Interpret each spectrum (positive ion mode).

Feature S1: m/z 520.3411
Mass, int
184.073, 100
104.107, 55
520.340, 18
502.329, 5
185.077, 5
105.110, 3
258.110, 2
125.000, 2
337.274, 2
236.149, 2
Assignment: Lipid: LPC 18:2 (C26H50NO7P, [M+H]+). Double-bond position and branching are not determined. RT 1459 s.
Fragment ions: m/z 104.107 C5H14NO+; m/z 184.073 C5H15NO4P+; m/z 502.329 C26H49NO6P+ (loss of H2O); m/z 520.340 C26H51NO7P+ (precursor)

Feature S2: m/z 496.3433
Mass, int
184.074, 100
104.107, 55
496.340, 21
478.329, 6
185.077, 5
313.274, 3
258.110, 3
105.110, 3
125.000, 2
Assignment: LPC 16:0, C24H50NO7P, [M+H]+; lysophosphatidylcholine by its class-specific fragments. RT 1480 s.
Fragment ions: m/z 104.107 C5H14NO+; m/z 184.074 C5H15NO4P+; m/z 478.329 C24H49NO6P+ (loss of H2O); m/z 496.340 C24H51NO7P+ (precursor)

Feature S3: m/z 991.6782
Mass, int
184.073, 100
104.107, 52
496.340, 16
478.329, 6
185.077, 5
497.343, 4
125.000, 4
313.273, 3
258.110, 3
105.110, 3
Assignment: Composition C48H101N2O14P2+; not identified further. Class: Glycerophospholipids. Confidence 0.98. RT 1481 s.
Fragment ions: m/z 104.107 C5H14NO+; m/z 184.073 C5H15NO4P+

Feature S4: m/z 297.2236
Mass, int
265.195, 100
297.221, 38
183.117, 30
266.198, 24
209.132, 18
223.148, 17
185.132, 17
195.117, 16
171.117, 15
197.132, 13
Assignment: Composition C21H29O+; not identified further. Confidence 1.00. RT 1494 s.
Fragment ions: m/z 171.117 C13H15+; m/z 183.117 C14H15+; m/z 185.132 C14H17+; m/z 195.117 C15H15+; m/z 197.132 C15H17+; m/z 209.132 C16H17+ (loss of C5H12O); m/z 223.148 C17H19+ (loss of C4H10O); m/z 265.195 C20H25+ (loss of CH4O); m/z 297.221 C21H29O+ (precursor)

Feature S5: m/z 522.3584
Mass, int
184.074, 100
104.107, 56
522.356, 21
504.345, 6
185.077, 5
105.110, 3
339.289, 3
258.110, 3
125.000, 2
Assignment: Level 3: LPC 18:1 | C26H52NO7P | [M+H]+. The chain is known only by its carbons and double bonds. RT 1496 s.
Fragment ions: m/z 104.107 C5H14NO+; m/z 184.074 C5H15NO4P+; m/z 504.345 C26H51NO6P+ (loss of H2O); m/z 522.356 C26H53NO7P+ (precursor)

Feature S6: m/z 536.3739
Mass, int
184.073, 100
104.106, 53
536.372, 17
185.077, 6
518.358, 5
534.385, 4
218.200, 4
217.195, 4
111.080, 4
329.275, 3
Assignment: Lipid: LPC 19:1 (C27H54NO7P, [M+H]+). The chain is known only by its carbons and double bonds. RT 1525 s.
Fragment ions: m/z 104.106 C5H14NO+; m/z 184.073 C5H15NO4P+; m/z 217.195 C16H25+; m/z 518.358 C27H53NO6P+ (loss of H2O); m/z 536.372 C27H55NO7P+ (precursor)

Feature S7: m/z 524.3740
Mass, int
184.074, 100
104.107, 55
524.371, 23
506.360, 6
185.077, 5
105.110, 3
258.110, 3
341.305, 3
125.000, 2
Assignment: lysophosphatidylcholine; LPC 18:0; C26H54NO7P; [M+H]+. The spectrum gives chain length, not branching or attachment site. RT 1535 s.
Fragment ions: m/z 104.107 C5H14NO+; m/z 184.074 C5H15NO4P+; m/z 506.360 C26H53NO6P+ (loss of H2O); m/z 524.371 C26H55NO7P+ (precursor)

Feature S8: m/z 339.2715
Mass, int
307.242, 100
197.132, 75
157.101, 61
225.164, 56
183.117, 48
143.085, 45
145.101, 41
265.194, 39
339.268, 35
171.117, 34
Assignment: The ion is best explained as C24H35O+. RT 1543 s.
Fragment ions: m/z 143.085 C11H11+; m/z 145.101 C11H13+; m/z 157.101 C12H13+; m/z 171.117 C13H15+; m/z 183.117 C14H15+; m/z 197.132 C15H17+; m/z 225.164 C17H21+; m/z 265.194 C20H25+ (loss of C4H10O); m/z 307.242 C23H31+ (loss of CH4O); m/z 339.268 C24H35O+ (precursor)

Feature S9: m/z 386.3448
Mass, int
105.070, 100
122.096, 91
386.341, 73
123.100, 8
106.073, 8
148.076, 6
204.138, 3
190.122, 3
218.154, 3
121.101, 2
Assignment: Composition C26H44NO+; not identified further. Confidence 1.00. RT 1598 s.
Fragment ions: m/z 105.070 C8H9+; m/z 122.096 C8H12N+; m/z 148.076 C9H10NO+; m/z 386.341 C26H44NO+ (precursor)

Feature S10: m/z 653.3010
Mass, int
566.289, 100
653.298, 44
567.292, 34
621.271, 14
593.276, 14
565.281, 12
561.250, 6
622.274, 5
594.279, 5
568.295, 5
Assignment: Ion C37H41N4O7+, likely [M+H]+ of C37H40N4O7; structure open. Confidence 0.97. RT 1614 s.
Fragment ions: m/z 561.250 C34H33N4O4+ (loss of C3H8O3); m/z 565.281 C34H37N4O4+ (loss of C3H4O3); m/z 593.276 C35H37N4O5+ (loss of C2H4O2); m/z 621.271 C36H37N4O6+ (loss of CH4O); m/z 653.298 C37H41N4O7+ (precursor)
Candidates for C37H40N4O7 [M+H]+, with the chance of each: C=Cc1c(C)c2cc3nc(c4c5nc(cc6[nH]c(cc1[nH]2)c(C)c6CC)C(C)=C5C(=O)OC4(OC)C(=O)OC)C(CCC(=O)OC)C3C (0.15); C=Cc1c(C)c2cc3nc(c(C(=O)C(=O)OC)c4nc(cc5[nH]c(cc1[nH]2)c(C)c5CC)C(C)=C4C(=O)OC)C(CCC(=O)OC)C3C (in silico) (0.05); not listed (0.80)

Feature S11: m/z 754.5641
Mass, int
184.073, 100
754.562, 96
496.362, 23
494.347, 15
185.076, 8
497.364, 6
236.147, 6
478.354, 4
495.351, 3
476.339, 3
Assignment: [M+H]+ of DGTS 36:7, C46H75NO7 (rule-based lipid annotation). Only the total of carbons and double bonds is known. RT 1633 s.
Fragment ions: m/z 494.347 C28H48NO6+; m/z 496.362 C28H50NO6+; m/z 754.562 C46H76NO7+ (precursor)

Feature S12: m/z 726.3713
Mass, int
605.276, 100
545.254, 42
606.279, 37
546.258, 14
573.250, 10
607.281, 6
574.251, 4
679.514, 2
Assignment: Not annotated. RT 1767 s.

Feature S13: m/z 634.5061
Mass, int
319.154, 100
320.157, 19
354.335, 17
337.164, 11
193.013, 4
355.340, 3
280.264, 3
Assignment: Ion C38H68NO6+, likely [M+NH4]+ of C38H64O6; structure open. Confidence 0.91. RT 1866 s.
Fragment ions: m/z 193.013 C9H5O5+; m/z 319.154 C18H23O5+; m/z 337.164 C18H25O6+; m/z 354.335 C22H44NO2+
Candidates for C38H64O6 [M+NH4]+, with the chance of each: CCCCCCCCCCOC(=O)c1ccc(C(=O)OCCCCCCCCC)cc1C(=O)OCCCCCCCCCC (in silico) (0.06); CC(C)CCCCCCCOC(=O)c1ccc(C(=O)OCCCCCCCC(C)C)c(C(=O)OCCCCCCC(C)C)c1 (in silico) (0.04); not listed (0.90)

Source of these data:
Source given for the study: freshwater phytoplankton environmental sample
Mass spectrometer: impact
Study design: Phytoplankton and cyanopeptide profiles were studied in three hypertrophic fishponds sampled monthly from April to September. Plankton-net biomass extracts were analysed by LC-MS/MS and GNPS molecular networking.
Extract: 75% methanol in water
Method: C18 reversed-phase, ESI positive, Bruker Impact HD QTOF
Material: plankton net biomass from pond surface water
Setting: eutrophic fishpond
Project: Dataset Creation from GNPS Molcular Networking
